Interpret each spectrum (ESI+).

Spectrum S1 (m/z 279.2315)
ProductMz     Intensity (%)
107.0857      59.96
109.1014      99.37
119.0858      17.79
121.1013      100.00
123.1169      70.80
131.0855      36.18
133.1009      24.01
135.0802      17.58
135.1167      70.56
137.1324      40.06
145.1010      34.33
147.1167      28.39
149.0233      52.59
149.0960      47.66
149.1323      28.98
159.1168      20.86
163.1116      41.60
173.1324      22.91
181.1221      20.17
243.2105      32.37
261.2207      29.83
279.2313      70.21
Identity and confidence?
Level 3: C18H30O2 | [M+H]+ | FA 18:3 or isomer. The chain is known only by its carbons and double bonds. tR 277 s.
Assigned peaks: 107.0857 C8H11+; 109.1014 C8H13+; 119.0858 C9H11+; 121.1013 C9H13+; 123.1169 C9H15+; 131.0855 C10H11+; 133.1009 C10H13+; 135.0802 C9H11O+; 135.1167 C10H15+; 137.1324 C10H17+; 145.1010 C11H13+; 147.1167 C11H15+; 149.0960 C10H13O+; 149.1323 C11H17+; 163.1116 C11H15O+; 181.1221 C11H17O2+ (loss of C7H14); 243.2105 C18H27+ (loss of 2 H2O); 261.2207 C18H29O+ (loss of H2O); 279.2313 C18H31O2+ (precursor)

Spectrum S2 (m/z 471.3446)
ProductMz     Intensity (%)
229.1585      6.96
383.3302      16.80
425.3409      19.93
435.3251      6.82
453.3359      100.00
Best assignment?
Level 3: C30H46O4 | [M+H]+ | CC(=CCCC(CO)C1CCC2(C)C3=C(CCC12C)C1(C)CCC(=O)C(C)(C)C1CC3)C(=O)O or isomer. tR 385 s.
Assigned peaks: 425.3409 C29H45O2+ (loss of CH2O2); 435.3251 C30H43O2+ (loss of 2 H2O); 453.3359 C30H45O3+ (loss of H2O)

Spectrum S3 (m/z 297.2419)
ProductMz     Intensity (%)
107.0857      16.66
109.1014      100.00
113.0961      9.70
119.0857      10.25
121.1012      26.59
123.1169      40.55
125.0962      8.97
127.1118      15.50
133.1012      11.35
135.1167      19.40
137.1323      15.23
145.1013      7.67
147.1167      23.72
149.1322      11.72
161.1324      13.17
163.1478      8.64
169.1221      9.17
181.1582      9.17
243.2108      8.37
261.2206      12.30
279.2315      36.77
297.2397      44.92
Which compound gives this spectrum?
C18H32O3, [M+H]+: FA 18:2;O or an isomer (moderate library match). tR 342 s.
Assigned peaks: 107.0857 C8H11+; 109.1014 C8H13+; 119.0857 C9H11+; 121.1012 C9H13+; 123.1169 C9H15+; 127.1118 C8H15O+; 133.1012 C10H13+; 135.1167 C10H15+; 137.1323 C10H17+; 145.1013 C11H13+; 147.1167 C11H15+; 149.1322 C11H17+; 161.1324 C12H17+; 163.1478 C12H19+; 181.1582 C12H21O+; 243.2108 C18H27+ (loss of 3 H2O); 261.2206 C18H29O+ (loss of 2 H2O); 279.2315 C18H31O2+ (loss of H2O); 297.2397 C18H33O3+ (precursor)

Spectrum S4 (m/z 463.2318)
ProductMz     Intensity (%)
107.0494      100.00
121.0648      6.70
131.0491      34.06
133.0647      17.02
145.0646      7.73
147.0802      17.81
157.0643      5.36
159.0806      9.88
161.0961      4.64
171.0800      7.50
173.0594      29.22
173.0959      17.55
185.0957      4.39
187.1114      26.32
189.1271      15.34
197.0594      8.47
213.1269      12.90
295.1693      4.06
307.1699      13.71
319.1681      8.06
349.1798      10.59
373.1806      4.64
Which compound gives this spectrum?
Putatively 2-[1,7-bis(4-hydroxyphenyl)heptan-3-yloxy]-6-(hydroxymethyl)oxane-3,4,5-triol (C25H34O8, [M+H]+): OCC1OC(OC(CCCCc2ccc(O)cc2)CCc2ccc(O)cc2)C(O)C(O)C1O A positional isomer or stereoisomer could give the same spectrum. tR 199 s.
Assigned peaks: 107.0494 C7H7O+; 121.0648 C8H9O+; 131.0491 C9H7O+; 133.0647 C9H9O+; 145.0646 C10H9O+; 147.0802 C10H11O+; 157.0643 C11H9O+; 159.0806 C11H11O+; 161.0961 C11H13O+; 171.0800 C12H11O+; 173.0594 C11H9O2+; 173.0959 C12H13O+; 185.0957 C13H13O+; 187.1114 C13H15O+; 189.1271 C13H17O+; 197.0594 C13H9O2+; 213.1269 C15H17O+; 319.1681 C22H23O2+; 349.1798 C23H25O3+; 373.1806 C25H25O3+ (loss of H10O5)

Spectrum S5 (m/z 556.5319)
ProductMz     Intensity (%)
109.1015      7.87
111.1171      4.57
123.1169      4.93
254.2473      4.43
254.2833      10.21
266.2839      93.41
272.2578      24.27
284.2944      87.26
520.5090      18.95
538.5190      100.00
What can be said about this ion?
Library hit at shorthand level: Cer 34:0;O3 | C34H69NO4 | [M+H]+. tR 515 s.
Assigned peaks: 109.1015 C8H13+; 111.1171 C8H15+; 123.1169 C9H15+; 254.2473 C16H32NO+; 254.2833 C17H36N+; 266.2839 C18H36N+; 272.2578 C16H34NO2+; 284.2944 C18H38NO+; 520.5090 C34H66NO2+ (loss of 2 H2O); 538.5190 C34H68NO3+ (loss of H2O)

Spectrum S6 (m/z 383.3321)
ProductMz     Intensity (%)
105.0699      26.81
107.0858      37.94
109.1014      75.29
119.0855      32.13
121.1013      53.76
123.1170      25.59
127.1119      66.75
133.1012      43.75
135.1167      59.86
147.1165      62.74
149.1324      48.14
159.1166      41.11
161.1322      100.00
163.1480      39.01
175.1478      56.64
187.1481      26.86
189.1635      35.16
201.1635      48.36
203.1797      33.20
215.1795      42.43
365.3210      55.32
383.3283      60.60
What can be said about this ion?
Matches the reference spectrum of 24-oxocholesterol (LMST01010133). Formula C27H44O2, ion [M+H-H2O]+, structure C(C)(CCC(=O)C(C)C)C1CCC2C3CC=C4CC(O)CCC4(C)C3CCC12C. tR 410 s.
Assigned peaks: 105.0699 C8H9+; 107.0858 C8H11+; 109.1014 C8H13+; 119.0855 C9H11+; 121.1013 C9H13+; 123.1170 C9H15+; 127.1119 C8H15O+ from *C(C)CCC(=O)C(C)C; 133.1012 C10H13+; 135.1167 C10H15+; 147.1165 C11H15+; 149.1324 C11H17+; 159.1166 C12H15+; 161.1322 C12H17+; 163.1480 C12H19+; 175.1478 C13H19+; 187.1481 C14H19+; 189.1635 C14H21+; 201.1635 C15H21+; 203.1797 C15H23+; 215.1795 C16H23+; 365.3210 C27H41+ (loss of H2O); 383.3283 C27H43O+ (precursor)

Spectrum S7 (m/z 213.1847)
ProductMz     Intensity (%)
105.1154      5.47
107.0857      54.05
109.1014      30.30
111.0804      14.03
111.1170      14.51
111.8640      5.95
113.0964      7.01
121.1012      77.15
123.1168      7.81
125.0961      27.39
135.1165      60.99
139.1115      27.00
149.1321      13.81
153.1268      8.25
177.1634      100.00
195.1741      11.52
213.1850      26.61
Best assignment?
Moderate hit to delta-Tridecalactone, CCCCCCCCC1CCCC(=O)O1; C13H24O2 as [M+H]+. The formula is firmer than the structure. tR 423 s.
Assigned peaks: 107.0857 C8H11+; 109.1014 C8H13+; 111.1170 C8H15+; 113.0964 C7H13O+; 123.1168 C9H15+ (loss of C4H10O2); 125.0961 C8H13O+ (loss of C5H12O); 135.1165 C10H15+ (loss of C3H10O2); 139.1115 C9H15O+ (loss of C4H10O); 149.1321 C11H17+ (loss of C2H8O2); 153.1268 C10H17O+ (loss of C3H8O); 177.1634 C13H21+ (loss of 2 H2O); 195.1741 C13H23O+ (loss of H2O); 213.1850 C13H25O2+ (precursor)

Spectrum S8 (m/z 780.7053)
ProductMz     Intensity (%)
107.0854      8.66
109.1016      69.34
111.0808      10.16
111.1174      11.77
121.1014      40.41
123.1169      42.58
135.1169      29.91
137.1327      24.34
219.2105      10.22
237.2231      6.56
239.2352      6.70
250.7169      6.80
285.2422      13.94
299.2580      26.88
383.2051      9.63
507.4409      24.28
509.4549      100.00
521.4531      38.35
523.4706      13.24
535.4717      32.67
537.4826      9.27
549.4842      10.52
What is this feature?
Level 3: TG 45:1 | C48H90O6 | [M+NH4]+. tR 547 s.
Assigned peaks: 107.0854 C8H11+; 109.1016 C8H13+; 111.0808 C7H11O+; 111.1174 C8H15+; 121.1014 C9H13+; 123.1169 C9H15+; 135.1169 C10H15+; 137.1327 C10H17+; 219.2105 C16H27+; 285.2422 C17H33O3+; 299.2580 C18H35O3+; 507.4409 C32H59O4+; 509.4549 C32H61O4+; 523.4706 C33H63O4+; 535.4717 C34H63O4+

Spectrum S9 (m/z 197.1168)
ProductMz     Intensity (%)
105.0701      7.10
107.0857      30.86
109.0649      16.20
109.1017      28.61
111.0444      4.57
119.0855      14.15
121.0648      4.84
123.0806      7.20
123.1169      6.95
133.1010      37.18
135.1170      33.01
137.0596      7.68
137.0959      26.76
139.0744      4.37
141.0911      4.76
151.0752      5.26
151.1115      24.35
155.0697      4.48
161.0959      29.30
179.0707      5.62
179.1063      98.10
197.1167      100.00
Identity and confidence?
C11H16O3, [M+H]+: Loliolide or an isomer (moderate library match). CC1(C)CC(O)CC2(C)OC(=O)C=C12. tR 105 s.
Assigned peaks: 105.0701 C8H9+ (loss of C3H8O3); 107.0857 C8H11+ (loss of C3H6O3); 109.0649 C7H9O+ (loss of C4H8O2); 109.1017 C8H13+ (loss of C3H4O3); 119.0855 C9H11+ (loss of C2H6O3); 121.0648 C8H9O+ (loss of C3H8O2); 123.0806 C8H11O+ (loss of C3H6O2); 123.1169 C9H15+ (loss of C2H2O3); 133.1010 C10H13+ (loss of CH2O2 + H2O); 135.1170 C10H15+ (loss of CH2O3); 137.0596 C8H9O2+ (loss of C3H8O); 137.0959 C9H13O+ (loss of C2H4O2); 151.0752 C9H11O2+ (loss of C2H6O); 151.1115 C10H15O+ (loss of CH2O2); 161.0959 C11H13O+ (loss of 2 H2O); 179.1063 C11H15O2+ (loss of H2O); 197.1167 C11H17O3+ (precursor)

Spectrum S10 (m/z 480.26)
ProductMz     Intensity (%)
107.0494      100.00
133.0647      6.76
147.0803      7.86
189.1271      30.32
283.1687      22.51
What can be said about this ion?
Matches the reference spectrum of 2-[1,7-bis(4-hydroxyphenyl)heptan-3-yloxy]-6-(hydroxymethyl)oxane-3,4,5-triol. Formula C25H34O8, ion [M+NH4]+, structure OCC1OC(OC(CCCCc2ccc(O)cc2)CCc2ccc(O)cc2)C(O)C(O)C1O. Stereochemistry is not determined. tR 203 s.
Assigned peaks: 107.0494 C7H7O+; 133.0647 C9H9O+; 147.0803 C10H11O+; 189.1271 C13H17O+; 283.1687 C19H23O2+

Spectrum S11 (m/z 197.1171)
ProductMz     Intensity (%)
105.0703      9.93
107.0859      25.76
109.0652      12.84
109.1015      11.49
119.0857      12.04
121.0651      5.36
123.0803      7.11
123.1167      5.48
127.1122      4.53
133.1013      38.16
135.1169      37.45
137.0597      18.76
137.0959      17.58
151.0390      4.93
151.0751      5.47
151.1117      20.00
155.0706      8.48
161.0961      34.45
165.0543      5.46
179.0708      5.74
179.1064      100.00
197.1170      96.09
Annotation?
C11H16O3, [M+H]+: Loliolide or an isomer (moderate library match). CC1(C)CC(O)CC2(C)OC(=O)C=C12. tR 136 s.
Assigned peaks: 105.0703 C8H9+ (loss of C3H8O3); 107.0859 C8H11+ (loss of C3H6O3); 109.0652 C7H9O+ (loss of C4H8O2); 109.1015 C8H13+ (loss of C3H4O3); 119.0857 C9H11+ (loss of C2H6O3); 121.0651 C8H9O+ (loss of C3H8O2); 123.0803 C8H11O+ (loss of C3H6O2); 123.1167 C9H15+ (loss of C2H2O3); 133.1013 C10H13+ (loss of CH2O2 + H2O); 135.1169 C10H15+ (loss of CH2O3); 137.0597 C8H9O2+ (loss of C3H8O); 137.0959 C9H13O+ (loss of C2H4O2); 151.0751 C9H11O2+ (loss of C2H6O); 151.1117 C10H15O+ (loss of CH2O2); 161.0961 C11H13O+ (loss of 2 H2O); 179.1064 C11H15O2+ (loss of H2O); 197.1170 C11H17O3+ (precursor)

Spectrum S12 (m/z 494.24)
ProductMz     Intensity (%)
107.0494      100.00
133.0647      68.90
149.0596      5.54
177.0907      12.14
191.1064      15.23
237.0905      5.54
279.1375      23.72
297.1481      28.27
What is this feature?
Level 2: 1,7-bis(4-hydroxyphenyl)-5-[(2R,3R,4S,5S,6R)-3,4,5-trihydroxy-6-(hydroxymethyl)oxan-2-yl]oxyheptan-3-one | C25H32O9 | [M+NH4]+ | O=C(CCc1ccc(O)cc1)CC(CCc1ccc(O)cc1)OC1OC(CO)C(O)C(O)C1O Regioisomers cannot be ruled out by MS2. tR 177 s.
Assigned peaks: 107.0494 C7H7O+; 133.0647 C9H9O+; 149.0596 C9H9O2+; 177.0907 C11H13O2+; 191.1064 C12H15O2+; 297.1481 C19H21O3+

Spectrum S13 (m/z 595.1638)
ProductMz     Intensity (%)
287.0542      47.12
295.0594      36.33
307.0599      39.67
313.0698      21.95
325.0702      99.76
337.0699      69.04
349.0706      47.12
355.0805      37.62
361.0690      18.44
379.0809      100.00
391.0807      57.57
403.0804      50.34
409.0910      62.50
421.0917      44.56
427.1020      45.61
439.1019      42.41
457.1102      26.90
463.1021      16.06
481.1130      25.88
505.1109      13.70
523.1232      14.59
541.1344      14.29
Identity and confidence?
C27H30O15, seen as [M+H]+. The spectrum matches Vicenin 2, c1(-c2ccc(O)cc2)cc(=O)c2c(O)c(C3OC(CO)C(O)C(O)C3O)c(O)c(C3OC(CO)C(O)C(O)C3O)c2o1 (MSI level 2). No standard was run, so an isomer is possible. tR 133 s.
Assigned peaks: 287.0542 C15H11O6+; 295.0594 C17H11O5+; 307.0599 C18H11O5+; 313.0698 C17H13O6+; 325.0702 C18H13O6+; 337.0699 C19H13O6+; 355.0805 C19H15O7+; 427.1020 C22H19O9+; 463.1021 C25H19O9+; 481.1130 C25H21O10+; 505.1109 C27H21O10+ (loss of H10O5); 523.1232 C27H23O11+ (loss of H8O4); 541.1344 C27H25O12+ (loss of 3 H2O)

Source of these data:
Listed for the study as a whole: Homo sapiens, Felis catus
Instrument: qExactive
Sample: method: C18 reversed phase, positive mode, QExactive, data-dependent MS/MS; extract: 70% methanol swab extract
Title: Fermentation Festival Samples GNPS
Keywords: Fermentation
